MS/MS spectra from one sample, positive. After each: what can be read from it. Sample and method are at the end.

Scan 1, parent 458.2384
59.0496 : 29% = C3H7O+
89.0598 : 11% = C4H9O2+
105.0336 : 27% = C7H5O+
115.0392 : 10% = C5H7O3+
117.0908 : 9% = C6H13O2+
149.0598 : 100% = C9H9O2+
159.0651 : 10% = C7H11O4+
163.0754 : 88% = C10H11O2+
173.0809 : 18% = C8H13O4+
193.0856 : 17% = C11H13O3+
203.0914 : 4%
261.1336 : 10% = C12H21O6+ loss of C10H15NO3
307.1198 : 3%
353.4185 : 3%
Assignment: C22H36NO9+; most likely C22H32O9 as [M+NH4]+. No structure assigned. (p = 0.94). Retention time: 5.1 min.

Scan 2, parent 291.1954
67.0546 : 13% = C5H7+
71.0858 : 14% = C5H11+
79.0543 : 14% = C6H7+
81.0700 : 18% = C6H9+
93.0699 : 18% = C7H9+ loss of C11H18O3
95.0855 : 15% = C7H11+ loss of C11H16O3
107.0491 : 19% = C7H7O+ loss of C11H20O2
111.0804 : 18% = C7H11O+ loss of C11H16O2
119.0855 : 13% = C9H11+ loss of C9H16O3
163.1116 : 13% = C11H15O+ loss of C7H12O2
179.1065 : 13% = C11H15O2+ loss of C7H12O
245.1899 : 26%
273.1851 : 22% = C18H25O2+ loss of H2O
291.1952 : 100% = C18H27O3+ (precursor)
Assignment: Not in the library, but it fragments like FA 18:4 offset by +13.9793 = +O -H2. Ion C18H27O3+, neutral C18H26O3. The link is tentative. Retention time: 5.2 min.

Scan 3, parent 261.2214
81.0701 : 31% = C6H9+ loss of C12H20O
93.0699 : 29% = C7H9+ loss of C11H20O
95.0855 : 37% = C7H11+ loss of C11H18O
105.0698 : 29% = C8H9+ loss of C10H20O
107.0855 : 31% = C8H11+ loss of C10H18O
119.0858 : 36% = C9H11+ loss of C9H18O
121.1011 : 50% = C9H13+ loss of C9H16O
133.1012 : 34% = C10H13+ loss of C8H16O
147.1168 : 51% = C11H15+ loss of C7H14O
159.1169 : 29% = C12H15+ loss of C6H14O
173.1323 : 25% = C13H17+ loss of C5H12O
175.1482 : 70% = C13H19+ loss of C5H10O
243.2108 : 55% = C18H27+ loss of H2O
261.2208 : 100% = C18H29O+ (precursor)
Assignment: Ion formula C18H29O+; adduct and structure open. (p = 1.00). Retention time: 5.2 min.

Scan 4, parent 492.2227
59.0496 : 36% = C3H7O+
89.0597 : 4%
105.0335 : 23% = C7H5O+
117.0910 : 21% = C6H13O2+
149.0233 : 13% = C8H5O3+
149.0597 : 100% = C9H9O2+
163.0754 : 37% = C10H11O2+
193.0858 : 17% = C11H13O3+
Assignment: C25H34NO9+; most likely C25H30O9 as [M+NH4]+. No structure assigned. Class: Benzene and substituted derivatives. (p = 0.99). Retention time: 5.5 min.

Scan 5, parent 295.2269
67.0546 : 48% = C5H7+
69.0702 : 27% = C5H9+
81.0701 : 64% = C6H9+
83.0857 : 39% = C6H11+
93.0698 : 39% = C7H9+
95.0855 : 65% = C7H11+
99.0804 : 27% = C6H11O+ loss of C12H20O2
107.0855 : 47% = C8H11+ loss of C10H20O3
109.1013 : 35% = C8H13+ loss of C10H18O3
121.1012 : 48% = C9H13+ loss of C9H18O3
125.0961 : 93% = C8H13O+ loss of C10H18O2
135.1164 : 26% = C10H15+ loss of C8H16O3
277.2160 : 100% = C18H29O2+ loss of H2O
295.2261 : 57% = C18H31O3+ (precursor)
Assignment: Ion formula C18H31O3+; adduct and structure open. (p = 1.00). Retention time: 5.0 min.

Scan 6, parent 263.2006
67.0546 : 31% = C5H7+ loss of C12H20O2
71.0857 : 21% = C5H11+ loss of C12H16O2
81.0699 : 29% = C6H9+ loss of C11H18O2
93.0699 : 29% = C7H9+ loss of C10H18O2
95.0492 : 48% = C6H7O+ loss of C11H20O
95.0854 : 45% = C7H11+ loss of C10H16O2
107.0853 : 22% = C8H11+ loss of C9H16O2
109.1013 : 21% = C8H13+ loss of C9H14O2
119.0856 : 20% = C9H11+ loss of C8H16O2
121.1013 : 22% = C9H13+ loss of C8H14O2
147.1166 : 22% = C11H15+ loss of C6H12O2
151.1117 : 100% = C10H15O+ loss of C7H12O
245.2261 : 19%
263.2004 : 94% = C17H27O2+ (precursor)
Assignment: Ion formula C17H27O2+; adduct and structure open. (p = 1.00). Retention time: 5.7 min.

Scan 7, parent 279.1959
67.0546 : 67% = C5H7+
69.0702 : 23% = C5H9+
71.0858 : 16% = C5H11+
81.0700 : 99% = C6H9+ loss of C11H18O3
93.0699 : 22% = C7H9+ loss of C10H18O3
95.0855 : 100% = C7H11+ loss of C10H16O3
107.0854 : 20% = C8H11+ loss of C9H16O3
109.1012 : 47% = C8H13+ loss of C9H14O3
121.1012 : 26% = C9H13+ loss of C8H14O3
123.1168 : 31% = C9H15+ loss of C8H12O3
125.0598 : 20% = C7H9O2+ loss of C10H18O
135.1167 : 19% = C10H15+ loss of C7H12O3
137.1325 : 16% = C10H17+ loss of C7H10O3
279.1954 : 21% = C17H27O3+ (precursor)
Assignment: Ion formula C17H27O3+; adduct and structure open. (p = 0.98). Retention time: 5.1 min.

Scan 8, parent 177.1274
67.0546 : 9% = C5H7+ loss of C7H10O
79.0545 : 8% = C6H7+ loss of C6H10O
81.0701 : 13% = C6H9+ loss of C6H8O
91.0542 : 14% = C7H7+ loss of C5H10O
93.0699 : 20% = C7H9+ loss of C5H8O
95.0855 : 8% = C7H11+ loss of C5H6O
107.0856 : 12% = C8H11+ loss of C4H6O
117.0698 : 9% = C9H9+ loss of C3H8O
121.1012 : 12% = C9H13+ loss of C3H4O
131.0854 : 11% = C10H11+ loss of C2H6O
133.1011 : 15% = C10H13+ loss of C2H4O
149.1326 : 12% = C11H17+ loss of CO
159.1168 : 23% = C12H15+ loss of H2O
177.1273 : 100% = C12H17O+ (precursor)
Assignment: Ion formula C12H17O+; adduct and structure open. (p = 1.00). Retention time: 5.7 min.

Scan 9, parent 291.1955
67.0546 : 11% = C5H7+
79.0544 : 8% = C6H7+
81.0700 : 11% = C6H9+
93.0699 : 9% = C7H9+ loss of C11H18O3
95.0492 : 8% = C6H7O+ loss of C12H20O2
95.0855 : 9% = C7H11+ loss of C11H16O3
107.0855 : 6% = C8H11+ loss of C10H16O3
109.0284 : 10%
109.1011 : 8% = C8H13+ loss of C10H14O3
121.1013 : 5% = C9H13+ loss of C9H14O3
123.0804 : 8% = C8H11O+ loss of C10H16O2
263.2009 : 6%
273.1852 : 6% = C18H25O2+ loss of H2O
291.1953 : 100% = C18H27O3+ (precursor)
Assignment: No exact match. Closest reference: FA 18:3;O2 ([M+H-H2O]+ 293.2111), shifted by -2.0157 (-H2). Ion formula C18H27O3+. The formula is firmer than the structure. Retention time: 5.5 min.

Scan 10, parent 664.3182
79.0545 : 13% = C6H7+
95.0492 : 49% = C6H7O+
117.0697 : 13% = C9H9+
121.0646 : 12% = C8H9O+
129.0699 : 17% = C10H9+
131.0855 : 14% = C10H11+
141.0697 : 17% = C11H9+
143.0858 : 24% = C11H11+
167.0854 : 13% = C13H11+
169.1010 : 45% = C13H13+
185.1327 : 25% = C14H17+
209.1330 : 20% = C16H17+
227.1432 : 100% = C16H19O+
287.1642 : 30% = C18H23O3+
Assignment: C30H50NO15+; most likely C30H46O15 as [M+NH4]+. No structure assigned. (p = 0.91). Retention time: 5.1 min.

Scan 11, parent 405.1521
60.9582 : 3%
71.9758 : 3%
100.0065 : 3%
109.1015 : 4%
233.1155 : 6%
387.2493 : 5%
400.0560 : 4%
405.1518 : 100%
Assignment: Unknown. Retention time: 5.3 min.

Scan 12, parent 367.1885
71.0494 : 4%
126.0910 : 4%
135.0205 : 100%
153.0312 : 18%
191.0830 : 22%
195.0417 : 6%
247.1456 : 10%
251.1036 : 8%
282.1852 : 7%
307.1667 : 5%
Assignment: Unknown. Retention time: 5.3 min.

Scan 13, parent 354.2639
71.0857 : 14% = C5H11+
81.0700 : 16% = C6H9+
100.1122 : 72% = C6H14N+
142.1223 : 14% = C8H16NO+
154.1225 : 100% = C9H16NO+
167.1059 : 14% = C10H15O2+ loss of C10H21NO2
172.1330 : 66% = C9H18NO2+ loss of C11H18O2
196.1332 : 47% = C11H18NO2+ loss of C9H18O2
259.2059 : 12% = C18H27O+ loss of C2H9NO3
276.2319 : 19% = C18H30NO+ loss of C2H6O3
277.2159 : 30% = C18H29O2+ loss of C2H7NO2
294.2423 : 80% = C18H32NO2+ loss of C2H4O2
336.2517 : 17%
354.2654 : 56% = C20H36NO4+ (precursor)
Assignment: Ion formula C20H36NO4+; adduct and structure open. (p = 0.98). Retention time: 5.6 min.

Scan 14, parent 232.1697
86.0601 : 10% = C4H8NO+ loss of C11H14
91.0542 : 2% = C7H7+ loss of C8H15NO
98.0600 : 17% = C5H8NO+ loss of C10H14
100.0755 : 2% = C5H10NO+ loss of C10H12
119.0855 : 31% = C9H11+ loss of C6H11NO
126.0913 : 16% = C7H12NO+ loss of C8H10
147.1169 : 2% = C11H15+ loss of C4H7NO
232.1696 : 100% = C15H22NO+ (precursor)
Assignment: Ion formula C15H22NO+; adduct and structure open. (p = 1.00). Retention time: 5.2 min.

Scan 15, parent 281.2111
67.0546 : 19% = C5H7+
71.0858 : 36% = C5H11+
79.0544 : 11% = C6H7+
81.0700 : 14% = C6H9+
93.0699 : 14% = C7H9+ loss of C10H20O3
95.0492 : 13% = C6H7O+ loss of C11H22O2
95.0856 : 17% = C7H11+ loss of C10H18O3
99.0804 : 26% = C6H11O+ loss of C11H18O2
107.0855 : 13% = C8H11+ loss of C9H18O3
109.1011 : 16% = C8H13+ loss of C9H16O3
137.0961 : 16% = C9H13O+ loss of C8H16O2
151.1117 : 48% = C10H15O+ loss of C7H14O2
263.2005 : 64% = C17H27O2+ loss of H2O
281.2110 : 100% = C17H29O3+ (precursor)
Assignment: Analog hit: FA 18:3;O2 | [M+H-H2O]+ | delta -12.0000 | -C. That gives C17H29O3+. The link is tentative. Retention time: 5.7 min.

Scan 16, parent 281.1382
57.0340 : 14% = C3H5O+
61.0289 : 11% = C2H5O2+
69.0338 : 35% = C4H5O+
81.0336 : 5% = C5H5O+
83.0492 : 12% = C5H7O+ loss of C10H14O4
85.0285 : 14% = C4H5O2+ loss of C11H16O3
91.0390 : 11% = C3H7O3+ loss of C12H14O2
99.0441 : 5% = C5H7O2+ loss of C10H14O3
107.0855 : 52% = C8H11+ loss of C7H10O5
111.0440 : 10% = C6H7O2+ loss of C9H14O3
119.0855 : 9% = C9H11+ loss of C6H10O5
129.0546 : 11% = C6H9O3+ loss of C9H12O2
135.0804 : 100% = C9H11O+ loss of C6H10O4
147.0651 : 6% = C6H11O4+ loss of C9H10O
Assignment: Ion formula C15H21O5+; adduct and structure open. (p = 1.00). Retention time: 5.6 min.
Structure candidates for C15H22O6 [M+H-H2O]+, most likely first: Cc1ccc(C2OC(CO)C(O)C(C(O)CO)O2)cc1C 27% | Cc1ccc(C2OCC(O)C(C(O)C(O)CO)O2)cc1C 9% | Cc1ccc(C2OCC(O)C(C(O)C(O)CO)O2)c(C)c1 7% | something else 57%

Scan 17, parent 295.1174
67.0546 : 28% = C5H7+
69.0702 : 20% = C5H9+
81.0700 : 30% = C6H9+
85.1013 : 26% = C6H13+
93.0699 : 26% = C7H9+
95.0491 : 21% = C6H7O+
95.0855 : 26% = C7H11+
107.0855 : 25% = C8H11+ loss of C7H8O6
109.1012 : 19% = C8H13+ loss of C7H6O6
113.0960 : 24% = C7H13O+ loss of C8H6O5
133.0647 : 100% = C9H9O+ loss of C6H10O5
151.1117 : 20% = C10H15O+ loss of C5H4O5
165.1273 : 50% = C11H17O+ loss of C4H2O5
277.2161 : 84%
Assignment: Ion formula C15H19O6+; adduct and structure open. (p = 0.95). Retention time: 5.6 min.

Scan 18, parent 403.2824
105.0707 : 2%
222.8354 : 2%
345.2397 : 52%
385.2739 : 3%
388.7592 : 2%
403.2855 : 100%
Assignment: Not annotated. Retention time: 5.4 min.

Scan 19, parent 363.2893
69.0702 : 40% = C5H9+
81.0700 : 41% = C6H9+
93.0697 : 50% = C7H9+
95.0854 : 59% = C7H11+
99.0439 : 100% = C5H7O2+
107.0855 : 56% = C8H11+
109.1009 : 59% = C8H13+
121.1007 : 53% = C9H13+
133.1010 : 50% = C10H13+
135.1168 : 51% = C10H15+
141.0909 : 45% = C8H13O2+
147.1165 : 52% = C11H15+
149.1326 : 67% = C11H17+
151.1115 : 30% = C10H15O+
Assignment: Best ion formula, uncertain: C23H39O3+. (p = 0.77). Retention time: 4.8 min.

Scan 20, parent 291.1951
67.0545 : 12% = C5H7+
79.0544 : 12% = C6H7+
81.0700 : 15% = C6H9+
93.0700 : 17% = C7H9+ loss of C11H18O3
97.0647 : 12% = C6H9O+ loss of C12H18O2
107.0490 : 36% = C7H7O+ loss of C11H20O2
107.0855 : 16% = C8H11+ loss of C10H16O3
119.0855 : 12% = C9H11+ loss of C9H16O3
149.0961 : 38% = C10H13O+ loss of C8H14O2
165.0909 : 30% = C10H13O2+ loss of C8H14O
175.1123 : 12% = C12H15O+ loss of C6H12O2
193.1221 : 12% = C12H17O2+ loss of C6H10O
273.1852 : 25% = C18H25O2+ loss of H2O
291.1943 : 100% = C18H27O3+ (precursor)
Assignment: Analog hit: FA 18:4 | [M+H]+ | delta +13.9793 | +O -H2. Formula C18H26O3, [M+H]+. The formula is firmer than the structure. Retention time: 4.8 min.

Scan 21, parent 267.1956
67.0546 : 12% = C5H7+
71.0858 : 30% = C5H11+ loss of C11H16O3
81.0701 : 16% = C6H9+ loss of C10H18O3
83.0855 : 13% = C6H11+ loss of C10H16O3
93.0698 : 13% = C7H9+ loss of C9H18O3
95.0854 : 23% = C7H11+ loss of C9H16O3
99.0804 : 17% = C6H11O+ loss of C10H16O2
109.1013 : 12% = C8H13+ loss of C8H14O3
119.0857 : 12% = C9H11+ loss of C7H16O3
137.0961 : 15% = C9H13O+ loss of C7H14O2
151.1120 : 44% = C10H15O+ loss of C6H12O2
225.1849 : 35%
249.1849 : 40% = C16H25O2+ loss of H2O
267.1945 : 100% = C16H27O3+ (precursor)
Assignment: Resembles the [M+H]+ spectrum of FA 18:3;O (m/z 295.2268); the precursor differs by -C2H4. Likely C16H26O3, observed as [M+H]+. The scaffold is a hypothesis. Retention time: 5.4 min.

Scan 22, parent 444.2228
59.0496 : 24% = C3H7O+
89.0598 : 5% = C4H9O2+
101.0234 : 8% = C4H5O3+
105.0335 : 20% = C7H5O+
113.0596 : 3%
117.0901 : 4%
145.0496 : 10% = C6H9O4+
149.0598 : 100% = C9H9O2+
159.0654 : 19% = C7H11O4+
163.0754 : 27% = C10H11O2+
193.0856 : 12% = C11H13O3+
247.1183 : 6% = C11H19O6+ loss of C10H15NO3
351.1452 : 3%
Assignment: C21H34NO9+; most likely C21H30O9 as [M+NH4]+. No structure assigned. Class: Benzene and substituted derivatives. (p = 0.98). Retention time: 4.8 min.

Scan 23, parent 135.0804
79.0544 : 5% = C6H7+ loss of C3H4O
91.0542 : 12% = C7H7+ loss of C2H4O
105.0699 : 12% = C8H9+ loss of CH2O
107.0855 : 100% = C8H11+ loss of CO
109.0647 : 9% = C7H9O+ loss of C2H2
135.0803 : 11% = C9H11O+ (precursor)
Assignment: Ion formula C9H11O+; adduct and structure open. Class: Benzene and substituted derivatives. (p = 1.00). Retention time: 5.6 min.

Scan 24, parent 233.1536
91.0542 : 11% = C7H7+ loss of C8H14O2
95.0855 : 10% = C7H11+ loss of C8H10O2
105.0699 : 12% = C8H9+ loss of C7H12O2
107.0856 : 10% = C8H11+ loss of C7H10O2
117.0699 : 20% = C9H9+ loss of C6H12O2
119.0853 : 9% = C9H11+ loss of C6H10O2
145.1010 : 13% = C11H13+ loss of C4H8O2
155.0856 : 10% = C12H11+ loss of C3H10O2
173.1322 : 11% = C13H17+ loss of C2H4O2
187.1118 : 20% = C13H15O+ loss of C2H6O
192.1146 : 24% = C12H16O2+•
201.1192 : 19%
215.1429 : 10% = C15H19O+ loss of H2O
233.1534 : 100% = C15H21O2+ (precursor)
Assignment: Ion formula C15H21O2+; adduct and structure open. (p = 1.00). Retention time: 4.8 min.

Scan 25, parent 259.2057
105.0699 : 22% = C8H9+ loss of C10H18O
107.0856 : 24% = C8H11+ loss of C10H16O
109.1013 : 25% = C8H13+ loss of C10H14O
119.0855 : 33% = C9H11+ loss of C9H16O
121.1013 : 29% = C9H13+ loss of C9H14O
145.1014 : 42% = C11H13+ loss of C7H14O
157.1007 : 23% = C12H13+ loss of C6H14O
159.1169 : 41% = C12H15+ loss of C6H12O
171.1165 : 22% = C13H15+ loss of C5H12O
173.1322 : 33% = C13H17+ loss of C5H10O
185.1323 : 25% = C14H17+ loss of C4H10O
201.1635 : 93% = C15H21+ loss of C3H6O
241.1949 : 44% = C18H25+ loss of H2O
259.2053 : 100% = C18H27O+ (precursor)
Assignment: Ion formula C18H27O+; adduct and structure open. (p = 1.00). Retention time: 4.9 min.

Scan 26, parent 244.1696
70.0654 : 6% = C4H8N+ loss of C12H14O
72.0810 : 3%
86.0601 : 4%
98.0601 : 100% = C5H8NO+ loss of C11H14
126.0911 : 4% = C7H12NO+ loss of C9H10
131.0856 : 9% = C10H11+ loss of C6H11NO
138.0912 : 7% = C8H12NO+ loss of C8H10
159.1170 : 17% = C12H15+ loss of C4H7NO
244.1696 : 59% = C16H22NO+ (precursor)
Assignment: Best ion formula, uncertain: C16H22NO+. (p = 0.88). Retention time: 5.3 min.

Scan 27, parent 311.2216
67.0545 : 31% = C5H7+
71.0858 : 41% = C5H11+
81.0700 : 21% = C6H9+
93.0699 : 22% = C7H9+
95.0855 : 29% = C7H11+
99.0804 : 33% = C6H11O+
109.1012 : 47% = C8H13+
111.0804 : 29% = C7H11O+
139.1117 : 70% = C9H15O+ loss of C9H16O3
151.1117 : 24% = C10H15O+ loss of C8H16O3
173.1179 : 20% = C9H17O3+ loss of C9H14O
275.2010 : 32% = C18H27O2+ loss of 2 H2O
293.2109 : 100% = C18H29O3+ loss of H2O
311.2204 : 28% = C18H31O4+ (precursor)
Assignment: Ion formula C18H31O4+; adduct and structure open. (p = 1.00). Retention time: 4.9 min.

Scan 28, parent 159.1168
67.0547 : 2% = C5H7+ loss of C7H8
79.0542 : 3% = C6H7+ loss of C6H8
81.0702 : 3% = C6H9+ loss of C6H6
91.0542 : 5% = C7H7+ loss of C5H8
95.0854 : 2% = C7H11+ loss of C5H4
105.0699 : 8% = C8H9+ loss of C4H6
117.0699 : 25% = C9H9+ loss of C3H6
117.9595 : 4%
130.0778 : 2%
131.0856 : 35% = C10H11+ loss of C2H4
135.9699 : 2%
144.0937 : 4% = C11H12+•
157.1015 : 2%
159.1169 : 100% = C12H15+ (precursor)
Assignment: Ion formula C12H15+; adduct and structure open. (p = 1.00). Retention time: 5.7 min.

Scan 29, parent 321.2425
55.0548 : 20% = C4H7+
67.0546 : 21% = C5H7+
71.0858 : 30% = C5H11+
81.0701 : 27% = C6H9+
93.0699 : 22% = C7H9+
95.0855 : 25% = C7H11+
105.0699 : 18% = C8H9+
107.0854 : 27% = C8H11+
109.0650 : 23% = C7H9O+
165.1273 : 56% = C11H17O+ loss of C9H16O2
237.1487 : 24%
261.2213 : 31%
303.2310 : 39% = C20H31O2+ loss of H2O
321.2424 : 100% = C20H33O3+ (precursor)
Assignment: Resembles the [M+H]+ spectrum of FA 18:3;O (m/z 295.2268); the precursor differs by +C2H2. Ion C20H33O3+, neutral C20H32O3. The link is tentative. Retention time: 5.6 min.

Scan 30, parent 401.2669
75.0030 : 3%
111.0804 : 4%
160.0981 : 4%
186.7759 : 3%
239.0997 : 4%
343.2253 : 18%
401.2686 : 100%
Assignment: No annotation. Retention time: 5.5 min.

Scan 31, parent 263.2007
71.0858 : 28% = C5H11+ loss of C12H16O2
81.0699 : 38% = C6H9+ loss of C11H18O2
93.0699 : 33% = C7H9+ loss of C10H18O2
95.0855 : 37% = C7H11+ loss of C10H16O2
99.0807 : 29% = C6H11O+ loss of C11H16O
107.0858 : 26% = C8H11+ loss of C9H16O2
109.1012 : 29% = C8H13+ loss of C9H14O2
111.0805 : 31% = C7H11O+ loss of C10H16O
119.0856 : 22% = C9H11+ loss of C8H16O2
121.1010 : 48% = C9H13+ loss of C8H14O2
135.1168 : 27% = C10H15+ loss of C7H12O2
147.1167 : 25% = C11H15+ loss of C6H12O2
245.1895 : 24% = C17H25O+ loss of H2O
263.2003 : 100% = C17H27O2+ (precursor)
Assignment: Ion formula C17H27O2+; adduct and structure open. (p = 1.00). Retention time: 5.1 min.

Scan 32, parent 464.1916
89.0598 : 18% = C4H9O2+
105.0334 : 12% = C7H5O+
149.0234 : 46% = C8H5O3+
149.0598 : 100% = C9H9O2+
193.0859 : 19% = C11H13O3+
Assignment: C23H30NO9+; most likely C23H26O9 as [M+NH4]+. No structure assigned. Class: Benzene and substituted derivatives. (p = 0.99). Retention time: 4.9 min.
Structure candidates for C23H26O9 [M+NH4]+, most likely first: O=C(OCCOCCOC(=O)c1ccccc1C(=O)OCCOCCO)c1ccccc1 (in silico) 23% | something else 77%

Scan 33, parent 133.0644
79.0545 : 16% = C6H7+ loss of C3H2O
89.0020 : 5%
91.0543 : 26% = C7H7+ loss of C2H2O
103.0541 : 8% = C8H7+ loss of CH2O
105.0699 : 100% = C8H9+ loss of CO
123.0804 : 26%
131.0854 : 4%
133.0647 : 96% = C9H9O+ (precursor)
Assignment: Ion formula C9H9O+; adduct and structure open. Class: Benzene and substituted derivatives. (p = 1.00). Retention time: 5.6 min.

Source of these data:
Source given for the study: environmental samples
MS platform: Q Exactive
Method: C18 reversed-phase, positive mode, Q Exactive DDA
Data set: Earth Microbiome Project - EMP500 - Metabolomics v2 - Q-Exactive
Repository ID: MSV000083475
